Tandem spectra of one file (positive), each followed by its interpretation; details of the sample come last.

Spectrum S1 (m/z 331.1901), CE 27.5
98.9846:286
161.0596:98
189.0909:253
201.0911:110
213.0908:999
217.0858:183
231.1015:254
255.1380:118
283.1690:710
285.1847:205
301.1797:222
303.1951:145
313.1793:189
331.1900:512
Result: Composition C20H27O4+; not identified further.
Annotated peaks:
- 331.1900: C20H27O4+ (precursor)
- 313.1793: C20H25O3+ (H2O lost)
- 303.1951: C19H27O3+ (CO lost)
- 301.1797: C19H25O3+ (CH2O lost)
- 285.1847: C19H25O2+ (CH2O2 lost)
- 283.1690: C19H23O2+ (CH4O2 lost)
- 255.1380: C17H19O2+ (C3H8O2 lost)
- 231.1015: C14H15O3+ (C6H12O lost)
- 217.0858: C13H13O3+ (C7H14O lost)
- 213.0908: C14H13O2+ (C6H14O2 lost)
- 201.0911: C13H13O2+ (C7H14O2 lost)
- 189.0909: C12H13O2+ (C8H14O2 lost)
- 161.0596: C10H9O2+ (C10H18O2 lost)

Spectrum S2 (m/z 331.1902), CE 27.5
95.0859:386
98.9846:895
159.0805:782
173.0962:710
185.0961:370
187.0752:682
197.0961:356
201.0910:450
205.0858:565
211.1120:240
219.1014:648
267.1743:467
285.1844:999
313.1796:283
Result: Composition C20H27O4+; not identified further.
Annotated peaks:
- 313.1796: C20H25O3+ (H2O lost)
- 285.1844: C19H25O2+ (CH2O2 lost)
- 267.1743: C19H23O+ (CH2O2 + H2O lost)
- 219.1014: C13H15O3+ (C7H12O lost)
- 211.1120: C15H15O+ (C5H12O3 lost)
- 205.0858: C12H13O3+ (C8H14O lost)
- 201.0910: C13H13O2+ (C7H14O2 lost)
- 197.0961: C14H13O+ (C6H14O3 lost)
- 187.0752: C12H11O2+ (C8H16O2 lost)
- 185.0961: C13H13O+ (C7H14O3 lost)
- 173.0962: C12H13O+ (C8H14O3 lost)
- 159.0805: C11H11O+ (C9H16O3 lost)
- 95.0859: C7H11+

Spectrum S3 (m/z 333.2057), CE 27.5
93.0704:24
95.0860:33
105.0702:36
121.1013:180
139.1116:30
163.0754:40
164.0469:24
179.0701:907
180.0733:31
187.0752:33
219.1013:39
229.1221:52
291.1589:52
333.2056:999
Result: Likely formula C20H28O4 ([M+H]+, ion C20H29O4+). Likely class: Prenol lipids.
Annotated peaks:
- 333.2056: C20H29O4+ (precursor)
- 291.1589: C17H23O4+ (C3H6 lost)
- 229.1221: C15H17O2+ (C5H12O2 lost)
- 219.1013: C13H15O3+ (C7H14O lost)
- 179.0701: C10H11O3+ (C10H18O lost)
- 163.0754: C10H11O2+ (C10H18O2 lost)
- 121.1013: C9H13+
